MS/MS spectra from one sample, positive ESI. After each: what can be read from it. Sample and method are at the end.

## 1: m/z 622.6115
strong (>30%): 264.268 [C18H34N+] 540.013
medium (5-30%): 282.278 [C18H36NO+] 252.270 [C17H34N+] 620.359 265.270 253.271 504.567 311.290 247.237 415.962 478.332 91.059 248.260
Assignment: [M+H]+ of Cer 18:1;O2/22:0, C40H79NO3 (rule-based lipid annotation). Double-bond positions are not determined. Elutes at 9.6 min.

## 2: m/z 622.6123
strong (>30%): 264.268 [C18H34N+]
medium (5-30%): 619.355 252.264 558.015 282.279 [C18H36NO+] 620.435 265.274 413.981 521.572 96.923 620.369 257.275 340.358 [C22H46NO+] 248.986
Assignment: Fragments are those of a ceramide. Mass fits Cer 18:1;O2/22:0, C40H79NO3, as [M+H]+. Elutes at 13.1 min.

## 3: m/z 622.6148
strong (>30%): 264.268 [C18H34N+] 265.271 282.280 [C18H36NO+]
medium (5-30%): 252.270 [C17H34N+] 327.331 558.015 619.368 477.996 101.070 125.070 393.967 215.107 183.066 417.244
Assignment: [M+H]+ of Cer 18:1;O2/22:0, C40H79NO3 (rule-based lipid annotation). Elutes at 10.1 min.

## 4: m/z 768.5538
strong (>30%): 627.533 [C41H71O4+] 628.532 [C40H70NO4+] 341.305 [C21H41O3+] 184.072
medium (5-30%): 361.274 [C23H37O3+] 629.542 550.873 482.309 587.517 249.253 109.099 342.315 [C24H40N+] 123.116 [C9H15+] 269.223
Assignment: The ion is C43H79NO8P+. Likely class: Glycerophospholipids. Confidence 0.99. Elutes at 8.2 min.

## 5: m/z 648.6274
strong (>30%): 264.270 [C18H34N+]
medium (5-30%): 265.271 282.281 [C18H36NO+] 264.300 298.283 150.975 109.102 [C8H13+] 616.715 646.421 264.325 123.115 616.609 218.923 252.272
Assignment: [M+H]+ of Cer 18:1;O2/24:1, C42H81NO3 (rule-based lipid annotation). Elutes at 12.7 min.

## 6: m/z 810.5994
strong (>30%): 184.074
medium (5-30%): 625.515 808.590 243.286 87.041 308.850 749.504 186.080 117.095 687.047 80.955 675.627 [C44H83O4+] 185.075 313.278
Assignment: [M+H]+ of PC 38:4, C46H84NO8P (rule-based lipid annotation). Elutes at 12.5 min.

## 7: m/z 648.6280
strong (>30%): 264.269 [C18H34N+]
medium (5-30%): 252.270 [C17H34N+] 282.276 265.271 157.101 [C12H13+] 226.948 283.286 163.110 399.232 97.101 [C7H13+] 182.032 125.130 399.323 164.853
Assignment: ceramide; Cer 18:1;O2/24:1; C42H81NO3; [M+H]+. Elutes at 12.8 min.

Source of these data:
Mass spectrometer: maXis
This injection: run type: blank
Project: CF Strains ASM Media
